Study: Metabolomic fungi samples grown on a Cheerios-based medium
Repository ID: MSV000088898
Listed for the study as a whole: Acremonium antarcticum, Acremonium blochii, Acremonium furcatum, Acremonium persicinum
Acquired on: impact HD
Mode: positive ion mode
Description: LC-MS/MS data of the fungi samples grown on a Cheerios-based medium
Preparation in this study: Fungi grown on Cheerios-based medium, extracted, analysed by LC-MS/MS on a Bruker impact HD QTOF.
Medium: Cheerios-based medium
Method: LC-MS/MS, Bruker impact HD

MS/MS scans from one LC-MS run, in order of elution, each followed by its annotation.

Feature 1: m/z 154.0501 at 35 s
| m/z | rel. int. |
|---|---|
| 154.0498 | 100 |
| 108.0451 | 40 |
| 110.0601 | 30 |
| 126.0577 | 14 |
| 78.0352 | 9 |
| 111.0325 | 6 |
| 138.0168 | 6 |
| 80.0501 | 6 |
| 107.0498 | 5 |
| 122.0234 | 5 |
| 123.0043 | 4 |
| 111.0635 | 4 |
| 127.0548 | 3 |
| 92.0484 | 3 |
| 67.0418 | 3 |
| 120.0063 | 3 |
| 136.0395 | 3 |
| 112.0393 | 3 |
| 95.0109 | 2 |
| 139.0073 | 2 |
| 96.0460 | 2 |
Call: C7H8NO3+; most likely C7H7NO3 as [M+H]+. No structure assigned. (p = 0.92).
Possible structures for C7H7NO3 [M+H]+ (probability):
5-Aminosalicylic acid, Nc1ccc(O)c(C(=O)O)c1, p=27%
other, p=73%

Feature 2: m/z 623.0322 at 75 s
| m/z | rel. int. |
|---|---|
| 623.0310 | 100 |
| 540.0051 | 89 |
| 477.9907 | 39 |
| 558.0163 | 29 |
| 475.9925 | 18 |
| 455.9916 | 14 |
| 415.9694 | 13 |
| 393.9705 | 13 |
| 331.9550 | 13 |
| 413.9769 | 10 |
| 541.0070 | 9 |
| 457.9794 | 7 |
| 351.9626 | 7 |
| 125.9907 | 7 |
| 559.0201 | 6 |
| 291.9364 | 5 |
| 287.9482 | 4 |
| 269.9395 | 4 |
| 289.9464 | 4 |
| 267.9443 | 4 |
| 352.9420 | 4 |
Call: Unassigned.

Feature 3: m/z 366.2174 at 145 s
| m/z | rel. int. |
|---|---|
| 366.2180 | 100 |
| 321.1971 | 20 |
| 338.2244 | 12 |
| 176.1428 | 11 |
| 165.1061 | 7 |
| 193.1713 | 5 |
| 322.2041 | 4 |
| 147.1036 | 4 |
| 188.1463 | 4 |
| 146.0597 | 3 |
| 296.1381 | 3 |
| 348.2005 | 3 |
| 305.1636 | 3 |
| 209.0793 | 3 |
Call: Assigned ions: 338.2244 C21H28N3O+, 321.1971 C21H25N2O+, 176.1428 C12H18N+. C22H28N3O2+; most likely C22H27N3O2 as [M+H]+. No structure assigned. (p = 0.96)

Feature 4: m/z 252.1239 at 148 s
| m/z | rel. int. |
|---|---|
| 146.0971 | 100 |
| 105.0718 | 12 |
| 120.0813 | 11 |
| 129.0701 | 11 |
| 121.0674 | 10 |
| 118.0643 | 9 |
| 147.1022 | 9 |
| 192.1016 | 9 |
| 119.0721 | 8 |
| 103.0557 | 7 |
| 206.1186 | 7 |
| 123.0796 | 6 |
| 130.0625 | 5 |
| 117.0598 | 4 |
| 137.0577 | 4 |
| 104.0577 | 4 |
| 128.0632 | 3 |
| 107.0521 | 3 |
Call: C13H18NO4+; most likely C13H17NO4 as [M+H]+. No structure assigned. Class: Carboxylic acids and derivatives. (p = 0.99).
Possible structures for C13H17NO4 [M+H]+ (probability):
1-methyl hydrogen 3-phenyl-2(s),2'(s)-iminodipropionate, COC(=O)C(Cc1ccccc1)NC(C)C(=O)O, p=24%
other, p=76%

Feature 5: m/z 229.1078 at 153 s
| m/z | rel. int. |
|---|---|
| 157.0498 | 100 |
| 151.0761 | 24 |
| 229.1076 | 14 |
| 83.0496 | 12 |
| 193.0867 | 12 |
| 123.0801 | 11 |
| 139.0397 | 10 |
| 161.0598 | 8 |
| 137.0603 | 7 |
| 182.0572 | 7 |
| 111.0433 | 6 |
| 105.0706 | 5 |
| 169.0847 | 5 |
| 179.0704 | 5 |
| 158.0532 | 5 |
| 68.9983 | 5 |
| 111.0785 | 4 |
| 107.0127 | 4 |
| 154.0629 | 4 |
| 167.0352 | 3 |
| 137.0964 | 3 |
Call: C11H17O5+; most likely C11H16O5 as [M+H]+. No structure assigned. (p = 0.97).
Possible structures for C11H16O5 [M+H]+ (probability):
CCC(C)(O)c1oc(=O)cc(OC)c1CO (in silico), p=15%
other, p=85%

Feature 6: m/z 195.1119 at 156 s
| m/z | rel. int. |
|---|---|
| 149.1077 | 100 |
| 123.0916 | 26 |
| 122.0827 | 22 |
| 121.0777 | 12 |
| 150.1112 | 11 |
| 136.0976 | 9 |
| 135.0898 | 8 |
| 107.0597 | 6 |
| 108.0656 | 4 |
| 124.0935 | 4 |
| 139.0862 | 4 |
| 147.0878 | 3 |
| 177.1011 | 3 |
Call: Fragment formulas: 149.1077 C9H13N2+, 123.0916 C7H11N2+, 107.0597 C6H7N2+. C10H15N2O2+; most likely C10H14N2O2 as [M+H]+. No structure assigned. (p = 0.96).
Possible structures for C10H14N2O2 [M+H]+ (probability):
4-(5,6-dimethylpyrazin-2-yl)butanoic acid, Cc1ncc(CCCC(=O)O)nc1C, p=10%
Cc1cnc(C)c(CCCC(=O)O)n1 (in silico), p=7%
Cc1cnc(CCCC(=O)O)c(C)n1 (in silico), p=4%
other, p=79%

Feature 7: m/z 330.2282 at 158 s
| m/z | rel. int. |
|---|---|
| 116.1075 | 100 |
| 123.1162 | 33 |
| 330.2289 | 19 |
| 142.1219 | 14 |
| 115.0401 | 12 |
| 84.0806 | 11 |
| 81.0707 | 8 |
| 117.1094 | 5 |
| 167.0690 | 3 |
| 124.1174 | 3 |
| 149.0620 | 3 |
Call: C17H32NO5+; most likely C17H31NO5 as [M+H]+. No structure assigned. (p = 0.95).
Possible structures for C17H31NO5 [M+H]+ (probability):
COCCN1C(C)(C)CC(OC(=O)CCCC(=O)O)CC1(C)C (in silico), p=9%
COCCN1C(C)(C)CC(OC(=O)CCC(=O)OC)CC1(C)C (in silico), p=6%
other, p=85%

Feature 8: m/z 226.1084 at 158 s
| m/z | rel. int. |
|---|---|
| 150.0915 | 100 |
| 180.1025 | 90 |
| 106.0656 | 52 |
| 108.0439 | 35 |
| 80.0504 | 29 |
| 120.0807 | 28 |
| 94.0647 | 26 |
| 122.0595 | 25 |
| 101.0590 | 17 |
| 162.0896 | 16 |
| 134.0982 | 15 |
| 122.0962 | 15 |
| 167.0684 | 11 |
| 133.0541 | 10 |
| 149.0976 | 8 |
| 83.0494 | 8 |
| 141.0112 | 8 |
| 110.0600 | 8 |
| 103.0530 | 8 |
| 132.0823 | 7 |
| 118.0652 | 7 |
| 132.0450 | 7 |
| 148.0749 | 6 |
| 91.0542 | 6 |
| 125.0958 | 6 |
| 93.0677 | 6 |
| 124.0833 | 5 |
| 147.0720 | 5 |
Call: Assigned ions: 180.1025 C10H14NO2+, 150.0915 C9H12NO+. C11H16NO4+; most likely C11H15NO4 as [M+H]+. No structure assigned. (p = 0.97)

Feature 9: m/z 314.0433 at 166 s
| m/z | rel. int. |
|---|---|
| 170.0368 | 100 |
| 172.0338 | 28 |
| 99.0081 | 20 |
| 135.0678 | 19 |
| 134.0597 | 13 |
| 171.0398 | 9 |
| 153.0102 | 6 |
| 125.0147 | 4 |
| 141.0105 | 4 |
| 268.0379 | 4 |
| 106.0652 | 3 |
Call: C13H13ClNO6+; most likely C13H12ClNO6 as [M+H]+. No structure assigned. (p = 0.98).
Possible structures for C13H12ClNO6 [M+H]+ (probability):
O=C(O)C=CC(=O)NC(Cc1ccc(O)c(Cl)c1)C(=O)O (in silico), p=5%
NC(Cc1ccc(OC(=O)C=CC(=O)O)c(Cl)c1)C(=O)O (in silico), p=5%
other, p=90%

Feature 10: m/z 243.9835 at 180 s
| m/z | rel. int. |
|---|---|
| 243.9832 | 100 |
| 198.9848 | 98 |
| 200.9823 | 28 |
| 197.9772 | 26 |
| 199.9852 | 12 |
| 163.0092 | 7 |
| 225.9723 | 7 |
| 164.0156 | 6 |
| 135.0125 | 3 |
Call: C9H7ClNO3S+; most likely C9H6ClNO3S as [M+H]+. No structure assigned. (p = 0.91).
Possible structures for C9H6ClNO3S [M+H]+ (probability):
benazolin, O=C(O)Cn1c(=O)sc2cccc(Cl)c21, p=36%
other, p=64%

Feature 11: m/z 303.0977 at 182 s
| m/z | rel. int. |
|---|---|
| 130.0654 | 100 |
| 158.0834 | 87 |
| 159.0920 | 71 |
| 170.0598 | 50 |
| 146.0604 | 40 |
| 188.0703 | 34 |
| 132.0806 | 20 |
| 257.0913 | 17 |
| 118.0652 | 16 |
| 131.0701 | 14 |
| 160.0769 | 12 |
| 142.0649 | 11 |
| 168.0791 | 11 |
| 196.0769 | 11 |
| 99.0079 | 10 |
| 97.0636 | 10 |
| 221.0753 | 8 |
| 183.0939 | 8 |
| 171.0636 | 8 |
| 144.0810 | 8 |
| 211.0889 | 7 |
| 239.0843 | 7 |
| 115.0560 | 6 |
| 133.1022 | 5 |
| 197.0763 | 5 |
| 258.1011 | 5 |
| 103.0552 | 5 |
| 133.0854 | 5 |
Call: Peaks explained: 188.0703 C11H10NO2+, 170.0598 C11H8NO+, 159.0920 C10H11N2+, 146.0604 C9H8NO+, 132.0806 C9H10N+, 130.0654 C9H8N+. C15H15N2O5+; most likely C15H14N2O5 as [M+H]+. No structure assigned. (p = 0.96).
Possible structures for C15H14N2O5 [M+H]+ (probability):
O=C(O)C=CC(=O)NC(Cc1c[nH]c2ccccc12)C(=O)O (in silico), p=12%
other, p=88%

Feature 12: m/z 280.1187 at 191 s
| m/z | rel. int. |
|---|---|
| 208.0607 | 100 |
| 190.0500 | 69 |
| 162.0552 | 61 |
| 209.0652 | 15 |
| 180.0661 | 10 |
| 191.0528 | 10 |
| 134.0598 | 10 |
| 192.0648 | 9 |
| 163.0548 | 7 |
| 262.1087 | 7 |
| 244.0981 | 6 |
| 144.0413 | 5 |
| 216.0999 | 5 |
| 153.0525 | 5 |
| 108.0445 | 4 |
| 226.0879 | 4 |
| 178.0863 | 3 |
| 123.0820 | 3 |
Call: The ion is C14H18NO5+. (p = 1.00)
